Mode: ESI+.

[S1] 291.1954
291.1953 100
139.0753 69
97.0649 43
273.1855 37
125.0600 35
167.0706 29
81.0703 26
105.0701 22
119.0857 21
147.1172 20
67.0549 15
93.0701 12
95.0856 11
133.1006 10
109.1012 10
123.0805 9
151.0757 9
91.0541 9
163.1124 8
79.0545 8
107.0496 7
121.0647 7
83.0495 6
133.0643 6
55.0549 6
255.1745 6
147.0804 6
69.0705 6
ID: Composition C18H27O3+; not identified further. (p = 1.00). Retention time: 4.2 min.
Peaks: m/z 291.1953 C18H27O3+ (precursor); m/z 273.1855 C18H25O2+; m/z 255.1745 C18H23O+; m/z 167.0706 C9H11O3+; m/z 163.1124 C11H15O+; m/z 151.0757 C9H11O2+; m/z 147.1172 C11H15+; m/z 147.0804 C10H11O+; m/z 139.0753 C8H11O2+; m/z 133.1006 C10H13+; m/z 133.0643 C9H9O+; m/z 125.0600 C7H9O2+; m/z 123.0805 C8H11O+; m/z 121.0647 C8H9O+; m/z 119.0857 C9H11+; m/z 109.1012 C8H13+; m/z 107.0496 C7H7O+; m/z 105.0701 C8H9+; m/z 97.0649 C6H9O+; m/z 95.0856 C7H11+; m/z 93.0701 C7H9+; m/z 91.0541 C7H7+; m/z 83.0495 C5H7O+; m/z 81.0703 C6H9+; m/z 79.0545 C6H7+; m/z 69.0705 C5H9+; m/z 67.0549 C5H7+; m/z 55.0549 C4H7+

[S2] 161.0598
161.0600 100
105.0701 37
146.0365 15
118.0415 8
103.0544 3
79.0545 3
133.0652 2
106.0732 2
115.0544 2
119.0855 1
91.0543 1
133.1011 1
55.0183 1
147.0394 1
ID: Composition C10H9O2+; not identified further. Class: Cinnamic acids and derivatives. (p = 1.00). Retention time: 4.1 min.
Peaks: m/z 161.0600 C10H9O2+ (precursor); m/z 146.0365 C9H6O2+•; m/z 133.0652 C9H9O+; m/z 118.0415 C8H6O+•; m/z 115.0544 C9H7+; m/z 105.0701 C8H9+; m/z 103.0544 C8H7+; m/z 79.0545 C6H7+

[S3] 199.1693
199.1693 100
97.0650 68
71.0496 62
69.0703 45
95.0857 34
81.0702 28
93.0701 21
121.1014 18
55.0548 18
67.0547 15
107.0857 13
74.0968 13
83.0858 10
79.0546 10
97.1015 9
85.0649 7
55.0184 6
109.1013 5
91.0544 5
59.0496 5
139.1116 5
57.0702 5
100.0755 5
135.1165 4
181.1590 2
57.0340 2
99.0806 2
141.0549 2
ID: Composition C12H23O2+; not identified further. (p = 1.00). Retention time: 3.5 min.
Peaks: m/z 199.1693 C12H23O2+ (precursor); m/z 139.1116 C9H15O+; m/z 135.1165 C10H15+; m/z 121.1014 C9H13+; m/z 109.1013 C8H13+; m/z 107.0857 C8H11+; m/z 97.1015 C7H13+; m/z 97.0650 C6H9O+; m/z 95.0857 C7H11+; m/z 93.0701 C7H9+; m/z 91.0544 C7H7+; m/z 85.0649 C5H9O+; m/z 83.0858 C6H11+; m/z 81.0702 C6H9+; m/z 79.0546 C6H7+; m/z 71.0496 C4H7O+; m/z 69.0703 C5H9+; m/z 67.0547 C5H7+; m/z 59.0496 C3H7O+; m/z 57.0702 C4H9+; m/z 55.0548 C4H7+; m/z 55.0184 C3H3O+

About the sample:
Sample origin: Homo sapiens
Instrument: Q Exactive
This injection: extract: 80% methanol; material: saliva; time: 12:00 h
Data set: SEED - Saliva Dataset
